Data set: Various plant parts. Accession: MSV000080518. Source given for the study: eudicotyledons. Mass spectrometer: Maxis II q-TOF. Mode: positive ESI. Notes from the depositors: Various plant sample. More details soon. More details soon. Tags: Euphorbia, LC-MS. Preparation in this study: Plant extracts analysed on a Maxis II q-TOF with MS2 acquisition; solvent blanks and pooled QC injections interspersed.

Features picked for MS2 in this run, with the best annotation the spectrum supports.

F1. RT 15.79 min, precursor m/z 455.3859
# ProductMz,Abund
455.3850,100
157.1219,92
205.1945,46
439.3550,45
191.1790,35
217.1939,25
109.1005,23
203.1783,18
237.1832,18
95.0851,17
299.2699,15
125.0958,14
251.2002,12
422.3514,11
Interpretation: The ion is C31H51O2+.
Fragment ions: m/z 95.0851 C7H11+ | m/z 109.1005 C8H13+ | m/z 125.0958 C8H13O+ | m/z 157.1219 C9H17O2+ | m/z 205.1945 C15H25+ | m/z 217.1939 C16H25+ | m/z 237.1832 C15H25O2+ | m/z 251.2002 C16H27O2+ | m/z 299.2699 C22H35+ | m/z 439.3550 C30H47O2+ (loss of CH4) | m/z 455.3850 C31H51O2+ (precursor)

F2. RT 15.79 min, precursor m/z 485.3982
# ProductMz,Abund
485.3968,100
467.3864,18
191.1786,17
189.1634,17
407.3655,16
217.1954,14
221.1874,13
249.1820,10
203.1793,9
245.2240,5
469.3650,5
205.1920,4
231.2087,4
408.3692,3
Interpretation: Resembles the [M+H-H2O]+ spectrum of Protopanaxadiol (CC(C)=CCCC(C)(O)C1CCC2(C)C1C(O)CC1C3(C)CCC(O)C(C)(C)C3CCC12C, m/z 443.3884); the precursor differs by +C2H2O. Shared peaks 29, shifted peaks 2. Ion formula C32H53O3+. Treat the relationship as a lead only.
Fragment ions: m/z 217.1954 C16H25+ | m/z 221.1874 C15H25O+ | m/z 231.2087 C17H27+ | m/z 245.2240 C18H29+ | m/z 249.1820 C16H25O2+ | m/z 407.3655 C30H47+ (loss of C2H6O3) | m/z 467.3864 C32H51O2+ (loss of H2O) | m/z 485.3968 C32H53O3+ (precursor)

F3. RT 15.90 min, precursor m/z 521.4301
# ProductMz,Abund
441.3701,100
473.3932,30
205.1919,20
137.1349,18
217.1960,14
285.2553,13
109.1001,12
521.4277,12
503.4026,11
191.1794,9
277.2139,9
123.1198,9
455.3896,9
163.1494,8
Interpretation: The ion is C31H57N2O4+. This ion alone may not settle the call.
Fragment ions: m/z 109.1001 C8H13+ | m/z 205.1919 C10H25N2O2+ | m/z 217.1960 C16H25+ | m/z 521.4277 C31H57N2O4+ (precursor)

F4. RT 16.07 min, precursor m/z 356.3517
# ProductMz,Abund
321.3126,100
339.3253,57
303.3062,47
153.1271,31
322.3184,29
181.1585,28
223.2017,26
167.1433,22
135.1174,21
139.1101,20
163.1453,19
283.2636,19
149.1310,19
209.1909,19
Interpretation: Tentative composition C22H46NO2+.
Fragment ions: m/z 139.1101 C9H15O+ | m/z 153.1271 C10H17O+ | m/z 167.1433 C11H19O+ | m/z 181.1585 C12H21O+ | m/z 283.2636 C18H35O2+ (loss of C4H11N) | m/z 303.3062 C22H39+ (loss of 2 H2O + NH3) | m/z 321.3126 C22H41O+ (loss of H2O + NH3) | m/z 339.3253 C22H43O2+ (loss of NH3)

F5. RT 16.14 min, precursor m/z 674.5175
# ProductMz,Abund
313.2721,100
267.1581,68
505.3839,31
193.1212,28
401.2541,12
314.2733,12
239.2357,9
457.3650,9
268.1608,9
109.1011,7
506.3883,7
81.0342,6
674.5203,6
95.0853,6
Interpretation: Ion C37H72NO9+, likely [M+NH4]+ of C37H68O9; structure open.
Fragment ions: m/z 81.0342 C5H5O+ | m/z 95.0853 C7H11+ | m/z 109.1011 C8H13+ | m/z 193.1212 C12H17O2+ | m/z 239.2357 C16H31O+ | m/z 267.1581 C15H23O4+ | m/z 313.2721 C19H37O3+ | m/z 401.2541 C21H37O7+ | m/z 674.5203 C37H72NO9+ (precursor)

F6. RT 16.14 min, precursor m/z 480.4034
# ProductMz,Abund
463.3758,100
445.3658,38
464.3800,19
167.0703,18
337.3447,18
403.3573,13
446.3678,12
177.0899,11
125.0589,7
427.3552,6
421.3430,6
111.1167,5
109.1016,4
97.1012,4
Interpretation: Ion C29H54NO4+, likely [M+NH4]+ of C29H50O4; structure open.
Chance of each structure for C29H50O4 [M+NH4]+: Alpha-Tocospiro A, CC(=O)C1(O)C(C)=C(C)C(=O)C12CCC(C)(CCCC(C)CCCC(C)CCCC(C)C)O2 37% | CC(=O)C12OC(C)(CCCC(C)CCCC(C)CCCC(C)C)CCC1(O)C(=O)C(C)=C2C 15% | something else 48%
Fragment ions: m/z 97.1012 C7H13+ | m/z 109.1016 C8H13+ | m/z 111.1167 C8H15+ | m/z 125.0589 C7H9O2+ | m/z 167.0703 C9H11O3+ | m/z 177.0899 C11H13O2+ | m/z 337.3447 C23H45O+ | m/z 403.3573 C27H47O2+ (loss of C2H7NO2) | m/z 427.3552 C29H47O2+ (loss of 2 H2O + NH3) | m/z 445.3658 C29H49O3+ (loss of H2O + NH3) | m/z 463.3758 C29H51O4+ (loss of NH3)

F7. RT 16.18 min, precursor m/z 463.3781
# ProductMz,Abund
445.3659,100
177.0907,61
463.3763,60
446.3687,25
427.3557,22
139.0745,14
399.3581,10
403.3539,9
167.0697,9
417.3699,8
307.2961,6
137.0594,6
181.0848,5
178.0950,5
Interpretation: The ion is C29H51O4+. May be an in-source fragment of F6.
Fragment ions: m/z 137.0594 C8H9O2+ | m/z 139.0745 C8H11O2+ | m/z 167.0697 C9H11O3+ | m/z 177.0907 C11H13O2+ | m/z 181.0848 C10H13O3+ | m/z 307.2961 C21H39O+ | m/z 399.3581 C28H47O+ (loss of CH2O2 + H2O) | m/z 403.3539 C27H47O2+ (loss of C2H4O2) | m/z 417.3699 C28H49O2+ (loss of CH2O2) | m/z 427.3557 C29H47O2+ (loss of 2 H2O) | m/z 445.3659 C29H49O3+ (loss of H2O) | m/z 463.3763 C29H51O4+ (precursor)

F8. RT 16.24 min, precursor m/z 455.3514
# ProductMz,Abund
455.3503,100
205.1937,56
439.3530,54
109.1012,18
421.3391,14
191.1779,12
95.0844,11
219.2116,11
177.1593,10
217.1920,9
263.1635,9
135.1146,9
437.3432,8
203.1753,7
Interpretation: The ion is C30H47O3+.
Fragment ions: m/z 95.0844 C7H11+ | m/z 109.1012 C8H13+ | m/z 205.1937 C15H25+ | m/z 219.2116 C16H27+ | m/z 263.1635 C16H23O3+ | m/z 437.3432 C30H45O2+ (loss of H2O) | m/z 455.3503 C30H47O3+ (precursor)

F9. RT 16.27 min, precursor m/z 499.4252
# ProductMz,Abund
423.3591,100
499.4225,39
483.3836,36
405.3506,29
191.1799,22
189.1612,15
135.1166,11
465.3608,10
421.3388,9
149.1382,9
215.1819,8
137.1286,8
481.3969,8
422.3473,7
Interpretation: The ion is C32H55N2O2+. This ion alone may not settle the call.
Fragment ions: m/z 423.3591 C30H47O+ (loss of C2H8N2O) | m/z 499.4225 C32H55N2O2+ (precursor)

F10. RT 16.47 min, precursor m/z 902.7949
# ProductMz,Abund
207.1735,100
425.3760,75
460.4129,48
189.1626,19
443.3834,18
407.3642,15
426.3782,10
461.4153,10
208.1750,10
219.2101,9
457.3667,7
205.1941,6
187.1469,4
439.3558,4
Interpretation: Ion C60H104NO4+, likely [2M+NH4]+ of C30H50O2; structure open. This ion alone may not settle the call.
Fragment ions: m/z 187.1469 C14H19+ | m/z 205.1941 C15H25+ | m/z 207.1735 C14H23O+ | m/z 219.2101 C16H27+ | m/z 407.3642 C30H47+ | m/z 425.3760 C30H49O+ | m/z 439.3558 C30H47O2+ | m/z 443.3834 C30H51O2+ | m/z 457.3667 C30H49O3+ | m/z 460.4129 C30H54NO2+

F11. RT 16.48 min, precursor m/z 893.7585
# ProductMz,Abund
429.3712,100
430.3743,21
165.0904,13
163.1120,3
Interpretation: The ion is C58H101O6+.
Fragment ions: m/z 165.0904 C10H13O2+ | m/z 429.3712 C29H49O2+

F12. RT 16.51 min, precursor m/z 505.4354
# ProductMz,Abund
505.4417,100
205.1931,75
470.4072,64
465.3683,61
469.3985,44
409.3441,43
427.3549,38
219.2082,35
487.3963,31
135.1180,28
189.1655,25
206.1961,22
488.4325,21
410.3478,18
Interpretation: The ion is C31H57N2O3+. This ion alone may not settle the call.
Fragment ions: m/z 205.1931 C15H25+ | m/z 427.3549 C29H47O2+ (loss of C2H10N2O)

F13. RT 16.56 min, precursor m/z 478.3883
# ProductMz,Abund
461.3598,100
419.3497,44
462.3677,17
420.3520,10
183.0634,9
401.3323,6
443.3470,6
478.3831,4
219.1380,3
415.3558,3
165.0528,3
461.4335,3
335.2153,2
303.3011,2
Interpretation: Precursor ion composition C29H52NO4+; no structure assigned.
Fragment ions: m/z 183.0634 C9H11O4+ | m/z 419.3497 C27H47O3+ (loss of C2H5NO) | m/z 443.3470 C29H47O3+ (loss of H2O + NH3) | m/z 461.3598 C29H49O4+ (loss of NH3) | m/z 478.3831 C29H52NO4+ (precursor)

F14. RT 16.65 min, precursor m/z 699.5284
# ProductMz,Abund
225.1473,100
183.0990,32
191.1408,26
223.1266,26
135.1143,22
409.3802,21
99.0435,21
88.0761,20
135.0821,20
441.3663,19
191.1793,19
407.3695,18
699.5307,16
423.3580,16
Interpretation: The ion is C42H71N2O6+. This ion alone may not settle the call.
Fragment ions: m/z 88.0761 C4H10NO+ | m/z 99.0435 C5H7O2+ | m/z 135.0821 C9H11O+ | m/z 183.0990 C5H15N2O5+ | m/z 223.1266 C8H19N2O5+ | m/z 225.1473 C13H21O3+ | m/z 407.3695 C30H47+ | m/z 441.3663 C25H49N2O4+ | m/z 699.5307 C42H71N2O6+ (precursor)

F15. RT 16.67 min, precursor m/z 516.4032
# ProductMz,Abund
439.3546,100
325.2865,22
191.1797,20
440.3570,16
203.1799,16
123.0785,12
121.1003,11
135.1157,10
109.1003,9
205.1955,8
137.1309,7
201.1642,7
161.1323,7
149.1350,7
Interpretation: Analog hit: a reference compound | CC(=O)OC1CC(=O)C2(C)C(CCC3(C)C2CCC2C4(C)CCC(C(C)C)=C4CCC23C)C1(C)C | [M+NH4]+ | delta +15.9949 | +O. (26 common, 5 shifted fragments) Formula C32H50O4, [M+NH4]+. The formula is firmer than the structure.
Fragment ions: m/z 109.1003 C8H13+ | m/z 123.0785 C8H11O+ | m/z 137.1309 C10H17+ | m/z 201.1642 C15H21+ | m/z 205.1955 C15H25+ | m/z 439.3546 C30H47O2+ (loss of C2H7NO2)

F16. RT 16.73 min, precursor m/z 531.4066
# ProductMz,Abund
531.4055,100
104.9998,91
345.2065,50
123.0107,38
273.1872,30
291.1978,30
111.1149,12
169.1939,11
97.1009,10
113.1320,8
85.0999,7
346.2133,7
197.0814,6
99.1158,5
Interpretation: C30H58O5S, [M+H]+, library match (level 2). SMILES O=C(CCSCCC(=O)OCCCCCCCCCCCC)OCCCCCCC(O)CCCCC Chain, branch and double-bond positions are not determined.
Fragment ions: m/z 85.0999 C6H13+ | m/z 97.1009 C7H13+ | m/z 99.1158 C7H15+ | m/z 104.9998 C3H5O2S+ | m/z 111.1149 C8H15+ | m/z 113.1320 C8H17+ | m/z 123.0107 C3H7O3S+ | m/z 169.1939 C12H25+ | m/z 197.0814 C10H13O4+ | m/z 345.2065 C18H33O4S+ | m/z 531.4055 C30H59O5S+ (precursor)

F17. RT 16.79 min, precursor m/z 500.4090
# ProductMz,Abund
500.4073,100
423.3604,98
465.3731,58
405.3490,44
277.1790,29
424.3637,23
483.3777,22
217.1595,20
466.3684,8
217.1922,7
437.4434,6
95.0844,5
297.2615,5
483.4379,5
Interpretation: Ion C32H54NO3+, likely [M+NH4]+ of C32H50O3; structure open.
Fragment ions: m/z 95.0844 C7H11+ | m/z 217.1595 C15H21O+ | m/z 217.1922 C16H25+ | m/z 277.1790 C17H25O3+ | m/z 405.3490 C30H45+ (loss of C2H9NO3) | m/z 423.3604 C30H47O+ (loss of C2H7NO2) | m/z 465.3731 C32H49O2+ (loss of H2O + NH3) | m/z 466.3684 C31H48NO2+ (loss of CH6O) | m/z 483.3777 C32H51O3+ (loss of NH3) | m/z 500.4073 C32H54NO3+ (precursor)

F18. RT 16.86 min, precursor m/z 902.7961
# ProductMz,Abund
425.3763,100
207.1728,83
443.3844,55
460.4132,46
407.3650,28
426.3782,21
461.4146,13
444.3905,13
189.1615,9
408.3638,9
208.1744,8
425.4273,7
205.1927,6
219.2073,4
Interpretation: Ion C60H104NO4+, likely [2M+NH4]+ of C30H50O2; structure open. This ion alone may not settle the call.
Fragment ions: m/z 205.1927 C15H25+ | m/z 207.1728 C14H23O+ | m/z 407.3650 C30H47+ | m/z 408.3638 C29H46N+ | m/z 425.3763 C30H49O+ | m/z 443.3844 C30H51O2+ | m/z 460.4132 C30H54NO2+

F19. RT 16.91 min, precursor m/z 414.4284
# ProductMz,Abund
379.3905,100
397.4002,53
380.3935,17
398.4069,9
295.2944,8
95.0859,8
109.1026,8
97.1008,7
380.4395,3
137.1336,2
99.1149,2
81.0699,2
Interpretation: Ion C26H56NO2+, likely [M+NH4]+ of C26H52O2; structure open. Likely class: Fatty Acyls.
Fragment ions: m/z 95.0859 C7H11+ | m/z 97.1008 C7H13+ | m/z 109.1026 C8H13+ | m/z 379.3905 C26H51O+ (loss of H2O + NH3) | m/z 397.4002 C26H53O2+ (loss of NH3)

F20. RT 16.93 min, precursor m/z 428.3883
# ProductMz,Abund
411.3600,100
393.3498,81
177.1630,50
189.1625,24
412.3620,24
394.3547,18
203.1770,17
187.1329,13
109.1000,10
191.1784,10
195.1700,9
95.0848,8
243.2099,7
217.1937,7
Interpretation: The ion is C29H50NO+.
Fragment ions: m/z 95.0848 C7H11+ | m/z 109.1000 C8H13+ | m/z 177.1630 C13H21+ | m/z 217.1937 C16H25+ | m/z 243.2099 C18H27+ | m/z 393.3498 C29H45+ (loss of H2O + NH3) | m/z 411.3600 C29H47O+ (loss of NH3)

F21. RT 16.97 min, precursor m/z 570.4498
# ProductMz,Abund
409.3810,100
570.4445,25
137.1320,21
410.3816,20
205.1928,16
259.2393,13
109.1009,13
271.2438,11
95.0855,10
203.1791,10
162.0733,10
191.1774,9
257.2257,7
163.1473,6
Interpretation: The ion is C36H60NO4+. Likely class: Prenol lipids.
Fragment ions: m/z 95.0855 C7H11+ | m/z 109.1009 C8H13+ | m/z 137.1320 C10H17+ | m/z 205.1928 C15H25+ | m/z 257.2257 C19H29+ | m/z 259.2393 C19H31+ | m/z 271.2438 C20H31+ | m/z 409.3810 C30H49+ | m/z 570.4445 C36H60NO4+ (precursor)

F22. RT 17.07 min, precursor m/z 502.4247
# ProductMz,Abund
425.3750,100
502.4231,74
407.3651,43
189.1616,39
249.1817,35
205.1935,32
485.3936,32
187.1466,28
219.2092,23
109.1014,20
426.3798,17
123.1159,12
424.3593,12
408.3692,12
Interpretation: Ion C32H56NO3+, likely [M+NH4]+ of C32H52O3; structure open. Likely class: Prenol lipids.
Fragment ions: m/z 109.1014 C8H13+ | m/z 187.1466 C14H19+ | m/z 205.1935 C15H25+ | m/z 219.2092 C16H27+ | m/z 249.1817 C16H25O2+ | m/z 407.3651 C30H47+ (loss of C2H9NO3) | m/z 424.3593 C29H46NO+ (loss of C3H10O2) | m/z 425.3750 C30H49O+ (loss of C2H7NO2) | m/z 485.3936 C32H53O3+ (loss of NH3) | m/z 502.4231 C32H56NO3+ (precursor)

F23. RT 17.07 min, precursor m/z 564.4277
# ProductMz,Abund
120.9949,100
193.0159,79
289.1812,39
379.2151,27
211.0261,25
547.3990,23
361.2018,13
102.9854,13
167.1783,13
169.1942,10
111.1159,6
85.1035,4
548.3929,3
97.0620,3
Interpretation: Ion C30H62NO6S+, likely [M+NH4]+ of C30H58O6S; structure open. Likely class: Carboxylic acids and derivatives.
Chance of each structure for C30H58O6S [M+NH4]+: Propanoic acid, 3,3'-sulfonylbis-, didodecyl ester, CCCCCCCCCCCCOC(=O)CCS(=O)(=O)CCC(=O)OCCCCCCCCCCCC 50% | CC(C)CCCCCCCCCOC(=O)CCS(=O)(=O)CCC(=O)OCCCCCCCCCC(C)C (in silico) 4% | something else 46%
Fragment ions: m/z 102.9854 C3H3O2S+ | m/z 111.1159 C8H15+ | m/z 120.9949 C3H5O3S+ | m/z 167.1783 C12H23+ | m/z 169.1942 C12H25+ | m/z 193.0159 C6H9O5S+ | m/z 211.0261 C6H11O6S+ | m/z 379.2151 C18H35O6S+ | m/z 547.3990 C30H59O6S+ (loss of NH3)

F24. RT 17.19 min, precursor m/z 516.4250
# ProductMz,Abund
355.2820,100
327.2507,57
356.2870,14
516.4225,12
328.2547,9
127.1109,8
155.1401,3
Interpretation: Ion C29H58NO6+, likely [M+NH4]+ of C29H54O6; structure open. Likely class: Glycerolipids.
Fragment ions: m/z 127.1109 C8H15O+ | m/z 327.2507 C19H35O4+ | m/z 355.2820 C21H39O4+ | m/z 516.4225 C29H58NO6+ (precursor)

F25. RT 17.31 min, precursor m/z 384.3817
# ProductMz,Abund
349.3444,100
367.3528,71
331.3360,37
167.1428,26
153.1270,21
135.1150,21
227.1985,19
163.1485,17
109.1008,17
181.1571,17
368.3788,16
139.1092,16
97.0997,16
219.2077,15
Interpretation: Ion C24H50NO2+, likely [M+NH4]+ of C24H46O2; structure open.
Fragment ions: m/z 97.0997 C7H13+ | m/z 109.1008 C8H13+ | m/z 153.1270 C10H17O+ | m/z 167.1428 C11H19O+ | m/z 181.1571 C12H21O+ | m/z 227.1985 C14H27O2+ | m/z 331.3360 C24H43+ (loss of 2 H2O + NH3) | m/z 349.3444 C24H45O+ (loss of H2O + NH3) | m/z 367.3528 C24H47O2+ (loss of NH3)

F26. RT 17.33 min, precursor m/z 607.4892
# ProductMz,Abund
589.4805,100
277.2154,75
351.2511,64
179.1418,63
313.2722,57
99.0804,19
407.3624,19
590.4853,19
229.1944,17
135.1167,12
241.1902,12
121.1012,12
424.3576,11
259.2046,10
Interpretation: Tentative composition C37H67O6+.
Fragment ions: m/z 99.0804 C6H11O+ | m/z 179.1418 C12H19O+ | m/z 229.1944 C17H25+ | m/z 259.2046 C18H27O+ | m/z 277.2154 C18H29O2+ | m/z 313.2722 C19H37O3+ | m/z 351.2511 C21H35O4+ | m/z 589.4805 C37H65O5+ (loss of H2O)

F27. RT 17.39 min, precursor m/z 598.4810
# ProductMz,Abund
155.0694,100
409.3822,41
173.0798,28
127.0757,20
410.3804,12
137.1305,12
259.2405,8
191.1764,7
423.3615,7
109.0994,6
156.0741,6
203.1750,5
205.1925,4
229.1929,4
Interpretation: Ion C38H64NO4+, likely [M+NH4]+ of C38H60O4; structure open.
Fragment ions: m/z 109.0994 C8H13+ | m/z 127.0757 C7H11O2+ | m/z 137.1305 C10H17+ | m/z 155.0694 C8H11O3+ | m/z 173.0798 C8H13O4+ | m/z 205.1925 C15H25+ | m/z 229.1929 C17H25+ | m/z 259.2405 C19H31+ | m/z 409.3822 C30H49+ | m/z 410.3804 C29H48N+ | m/z 423.3615 C30H47O+

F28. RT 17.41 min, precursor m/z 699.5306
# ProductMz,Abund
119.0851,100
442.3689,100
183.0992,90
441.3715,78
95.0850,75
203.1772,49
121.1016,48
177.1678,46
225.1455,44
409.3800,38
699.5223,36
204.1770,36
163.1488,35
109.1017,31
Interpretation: The ion is C42H71N2O6+. This ion alone may not settle the call.
Fragment ions: m/z 95.0850 C7H11+ | m/z 109.1017 C8H13+ | m/z 119.0851 C9H11+ | m/z 442.3689 C29H48NO2+ | m/z 699.5223 C42H71N2O6+ (precursor)

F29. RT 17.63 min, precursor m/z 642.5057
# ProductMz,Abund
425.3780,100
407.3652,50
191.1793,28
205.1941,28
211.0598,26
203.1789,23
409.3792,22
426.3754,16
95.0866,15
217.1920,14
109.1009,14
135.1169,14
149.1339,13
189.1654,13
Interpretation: Ion C40H68NO5+, likely [M+NH4]+ of C40H64O5; structure open.
Fragment ions: m/z 95.0866 C7H11+ | m/z 109.1009 C8H13+ | m/z 205.1941 C15H25+ | m/z 211.0598 C10H11O5+ | m/z 407.3652 C30H47+ | m/z 409.3792 C30H49+ | m/z 425.3780 C30H49O+ | m/z 426.3754 C29H48NO+

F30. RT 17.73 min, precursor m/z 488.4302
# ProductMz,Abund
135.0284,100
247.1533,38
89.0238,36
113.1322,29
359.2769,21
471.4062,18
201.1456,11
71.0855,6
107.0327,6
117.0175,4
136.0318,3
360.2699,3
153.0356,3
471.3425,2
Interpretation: Ion C28H58NO5+, likely [M+NH4]+ of C28H54O5; structure open.
Fragment ions: m/z 71.0855 C5H11+ | m/z 89.0238 C3H5O3+ | m/z 107.0327 C3H7O4+ | m/z 113.1322 C8H17+ | m/z 135.0284 C4H7O5+ | m/z 247.1533 C12H23O5+ | m/z 359.2769 C20H39O5+ | m/z 471.4062 C28H55O5+ (loss of NH3)

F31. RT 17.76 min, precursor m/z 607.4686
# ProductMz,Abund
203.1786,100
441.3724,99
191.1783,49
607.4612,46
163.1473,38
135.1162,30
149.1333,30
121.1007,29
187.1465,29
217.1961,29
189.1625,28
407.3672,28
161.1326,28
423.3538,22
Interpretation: The ion is C40H63O4+. Likely class: Prenol lipids.
Fragment ions: m/z 187.1465 C14H19+ | m/z 217.1961 C16H25+ | m/z 407.3672 C30H47+ | m/z 441.3724 C30H49O2+

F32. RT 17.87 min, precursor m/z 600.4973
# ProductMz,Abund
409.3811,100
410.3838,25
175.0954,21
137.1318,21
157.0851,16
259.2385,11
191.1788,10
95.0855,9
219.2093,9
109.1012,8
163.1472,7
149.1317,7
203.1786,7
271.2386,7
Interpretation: Ion C38H66NO4+, likely [M+NH4]+ of C38H62O4; structure open. Likely class: Prenol lipids.
Fragment ions: m/z 95.0855 C7H11+ | m/z 109.1012 C8H13+ | m/z 137.1318 C10H17+ | m/z 157.0851 C8H13O3+ | m/z 175.0954 C8H15O4+ | m/z 219.2093 C16H27+ | m/z 259.2385 C19H31+ | m/z 271.2386 C20H31+ | m/z 409.3811 C30H49+

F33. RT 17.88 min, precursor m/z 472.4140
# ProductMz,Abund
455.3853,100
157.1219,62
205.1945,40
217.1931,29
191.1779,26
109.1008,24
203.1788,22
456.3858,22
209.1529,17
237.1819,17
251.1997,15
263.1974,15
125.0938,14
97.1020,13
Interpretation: Tentative composition C31H54NO2+.
Fragment ions: m/z 97.1020 C7H13+ | m/z 109.1008 C8H13+ | m/z 157.1219 C9H17O2+ | m/z 205.1945 C15H25+ | m/z 209.1529 C13H21O2+ | m/z 217.1931 C16H25+ | m/z 237.1819 C15H25O2+ | m/z 251.1997 C16H27O2+ | m/z 263.1974 C17H27O2+ | m/z 455.3853 C31H51O2+ (loss of NH3)
